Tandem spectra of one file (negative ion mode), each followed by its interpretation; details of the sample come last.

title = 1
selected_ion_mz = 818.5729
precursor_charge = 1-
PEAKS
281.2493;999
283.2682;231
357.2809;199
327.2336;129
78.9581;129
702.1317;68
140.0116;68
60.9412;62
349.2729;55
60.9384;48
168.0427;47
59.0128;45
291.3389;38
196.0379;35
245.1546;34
PE 18:1_24:5, C47H82NO8P, [M-H]-; phosphatidylethanolamine by its class-specific fragments. Retention 646 s.
Assigned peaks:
- m/z 140.0116 C2H7NO4P-
- m/z 281.2493 C18H33O2-
- m/z 327.2336 C22H31O2-
- m/z 357.2809 C24H37O2-

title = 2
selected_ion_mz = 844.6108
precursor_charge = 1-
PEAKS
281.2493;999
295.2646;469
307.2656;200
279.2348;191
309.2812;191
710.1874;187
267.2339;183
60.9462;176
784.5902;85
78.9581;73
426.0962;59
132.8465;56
PC 37:2, C45H86NO8P, [M+HCOO]-; phosphatidylcholine by its class-specific fragments. Retention 663 s.
Assigned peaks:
- m/z 267.2339 C17H31O2-
- m/z 279.2348 C18H31O2-
- m/z 281.2493 C18H33O2-
- m/z 295.2646 C19H35O2-
- m/z 307.2656 C20H35O2-
- m/z 309.2812 C20H37O2-
- m/z 784.5902 C44H83NO8P- (C2H4O2 lost)

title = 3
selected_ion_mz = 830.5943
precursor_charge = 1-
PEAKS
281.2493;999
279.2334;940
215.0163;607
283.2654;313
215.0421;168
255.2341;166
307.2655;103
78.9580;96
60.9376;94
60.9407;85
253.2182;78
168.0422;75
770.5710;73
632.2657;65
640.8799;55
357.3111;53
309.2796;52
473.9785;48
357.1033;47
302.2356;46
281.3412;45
[M+HCOO]- of PC 18:1_18:1, C44H84NO8P (rule-based lipid annotation). Chain lengths come from the fragments; sn-positions and double-bond positions are open. Retention 659 s.
Assigned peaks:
- m/z 253.2182 C16H29O2-
- m/z 255.2341 C16H31O2-
- m/z 279.2334 C18H31O2-
- m/z 281.2493 C18H33O2-
- m/z 283.2654 C18H35O2-
- m/z 302.2356 C16H32NO4-
- m/z 307.2655 C20H35O2-
- m/z 770.5710 C43H81NO8P- (C2H4O2 lost)

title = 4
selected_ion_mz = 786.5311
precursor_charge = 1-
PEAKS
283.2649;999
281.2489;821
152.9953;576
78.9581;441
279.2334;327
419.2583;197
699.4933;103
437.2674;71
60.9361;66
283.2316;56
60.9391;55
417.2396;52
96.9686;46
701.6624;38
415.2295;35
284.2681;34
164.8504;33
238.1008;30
Composition C42H77NO10P-; not identified further. Likely class: Glycerophospholipids. Estimated probability 1.00. Retention 657 s.
Assigned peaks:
- m/z 279.2334 C18H31O2-
- m/z 281.2489 C18H33O2-
- m/z 283.2649 C18H35O2-
- m/z 419.2583 C21H40O6P-
- m/z 437.2674 C21H42O7P-

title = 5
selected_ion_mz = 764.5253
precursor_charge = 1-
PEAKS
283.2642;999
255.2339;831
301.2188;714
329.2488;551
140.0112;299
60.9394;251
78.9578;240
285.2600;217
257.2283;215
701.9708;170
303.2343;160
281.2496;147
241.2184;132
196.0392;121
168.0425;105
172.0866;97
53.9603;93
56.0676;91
Fragments are those of a phosphatidylethanolamine. Mass fits PE 38:5, C43H76NO8P, as [M-H]-. Retention 630 s.
Assigned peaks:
- m/z 140.0112 C6H4O4-•
- m/z 196.0392 C5H11NO5P-
- m/z 241.2184 C15H29O2-
- m/z 255.2339 C16H31O2-
- m/z 257.2283 C19H29-
- m/z 281.2496 C18H33O2-
- m/z 285.2600 C21H33-
- m/z 301.2188 C20H29O2-
- m/z 303.2343 C20H31O2-
- m/z 329.2488 C22H33O2-

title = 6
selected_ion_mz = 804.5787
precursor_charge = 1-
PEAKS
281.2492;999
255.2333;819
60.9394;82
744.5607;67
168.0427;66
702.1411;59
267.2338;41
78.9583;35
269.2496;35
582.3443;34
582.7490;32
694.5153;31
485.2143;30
[M+HCOO]- of PC 16:0_18:1, C42H82NO8P (rule-based lipid annotation). Chain lengths come from the fragments; sn-positions and double-bond positions are open. Retention 636 s.
Assigned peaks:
- m/z 255.2333 C16H31O2-
- m/z 267.2338 C17H31O2-
- m/z 281.2492 C18H33O2-
- m/z 744.5607 C41H79NO8P- (C2H4O2 lost)

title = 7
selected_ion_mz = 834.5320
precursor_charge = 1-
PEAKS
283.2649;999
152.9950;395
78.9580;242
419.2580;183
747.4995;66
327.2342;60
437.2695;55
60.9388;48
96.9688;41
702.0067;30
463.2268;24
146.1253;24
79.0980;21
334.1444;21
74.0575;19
PS 18:0_22:6, C46H78NO10P, [M-H]-; phosphatidylserine by its class-specific fragments. Retention 631 s.
Assigned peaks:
- m/z 283.2649 C18H35O2-
- m/z 327.2342 C22H31O2-
- m/z 419.2580 C21H40O6P-
- m/z 437.2695 C21H42O7P-
- m/z 747.4995 C43H72O8P- (C3H5NO2 lost)

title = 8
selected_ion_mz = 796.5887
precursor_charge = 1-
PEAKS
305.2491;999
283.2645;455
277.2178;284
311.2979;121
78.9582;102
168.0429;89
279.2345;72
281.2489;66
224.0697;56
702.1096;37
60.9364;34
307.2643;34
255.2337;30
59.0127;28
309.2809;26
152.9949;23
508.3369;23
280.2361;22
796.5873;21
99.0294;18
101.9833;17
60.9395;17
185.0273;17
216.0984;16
Likely formula C45H84NO8P ([M-H]-, ion C45H83NO8P-). Likely class: Glycerophospholipids. Estimated probability 0.97. Retention 663 s.
Assigned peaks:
- m/z 168.0429 C4H11NO4P-
- m/z 224.0697 C7H15NO5P-
- m/z 277.2178 C18H29O2-
- m/z 279.2345 C18H31O2-
- m/z 281.2489 C18H33O2-
- m/z 283.2645 C18H35O2-
- m/z 305.2491 C20H33O2-
- m/z 311.2979 C20H39O2-
- m/z 796.5873 C45H83NO8P- (precursor)

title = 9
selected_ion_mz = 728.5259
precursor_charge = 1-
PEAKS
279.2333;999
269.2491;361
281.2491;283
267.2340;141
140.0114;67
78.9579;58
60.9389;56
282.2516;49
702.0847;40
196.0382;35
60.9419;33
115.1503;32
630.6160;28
Fragments are those of a phosphatidylethanolamine. Mass fits PE 35:2, C40H76NO8P, as [M-H]-. Sum composition; the individual chains are not resolved. Retention 641 s.
Assigned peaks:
- m/z 140.0114 C2H7NO4P-
- m/z 267.2340 C17H31O2-
- m/z 269.2491 C17H33O2-
- m/z 279.2333 C18H31O2-
- m/z 281.2491 C18H33O2-

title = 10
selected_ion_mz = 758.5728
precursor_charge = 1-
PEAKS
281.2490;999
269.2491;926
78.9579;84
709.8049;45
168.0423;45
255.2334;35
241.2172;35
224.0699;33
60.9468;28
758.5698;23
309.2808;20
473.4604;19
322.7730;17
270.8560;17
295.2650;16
Likely formula C42H82NO8P ([M-H]-, ion C42H81NO8P-). Estimated probability 0.98. Retention 652 s.
Assigned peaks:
- m/z 269.2491 C17H33O2-
- m/z 281.2490 C18H33O2-
- m/z 758.5698 C42H81NO8P- (precursor)

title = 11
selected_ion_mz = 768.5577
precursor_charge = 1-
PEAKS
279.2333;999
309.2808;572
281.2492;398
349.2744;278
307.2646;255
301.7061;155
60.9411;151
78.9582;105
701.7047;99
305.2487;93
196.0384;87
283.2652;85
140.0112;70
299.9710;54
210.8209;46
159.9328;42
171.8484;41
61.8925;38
phosphatidylethanolamine; PE 38:3; C43H80NO8P; [M-H]-. Retention 664 s.
Assigned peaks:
- m/z 196.0384 C5H11NO5P-
- m/z 279.2333 C18H31O2-
- m/z 281.2492 C18H33O2-
- m/z 283.2652 C18H35O2-
- m/z 305.2487 C20H33O2-
- m/z 307.2646 C20H35O2-
- m/z 309.2808 C20H37O2-

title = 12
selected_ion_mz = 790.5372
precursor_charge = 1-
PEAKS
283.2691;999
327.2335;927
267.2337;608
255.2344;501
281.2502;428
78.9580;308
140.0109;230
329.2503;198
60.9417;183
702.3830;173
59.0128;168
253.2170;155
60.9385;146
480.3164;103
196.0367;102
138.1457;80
phosphatidylethanolamine; PE 18:1_22:5; C45H78NO8P; [M-H]-. Retention 634 s.
Assigned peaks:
- m/z 255.2344 C16H31O2-
- m/z 267.2337 C17H31O2-
- m/z 281.2502 C18H33O2-
- m/z 327.2335 C22H31O2-
- m/z 329.2503 C22H33O2-

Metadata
Organism or sample type: Danio rerio
Instrument: Thermo Q Exactive HF-X Orbitrap
Sample: time: 4 weeks; material: muscle; method: reversed phase C18, positive/negative switching, lipidomics; genotype: tango2 mutant; chromatography: Reversed phase; ACQUITY UPLC BEH C18 (100 x 2.1mm,1.7um)
Study: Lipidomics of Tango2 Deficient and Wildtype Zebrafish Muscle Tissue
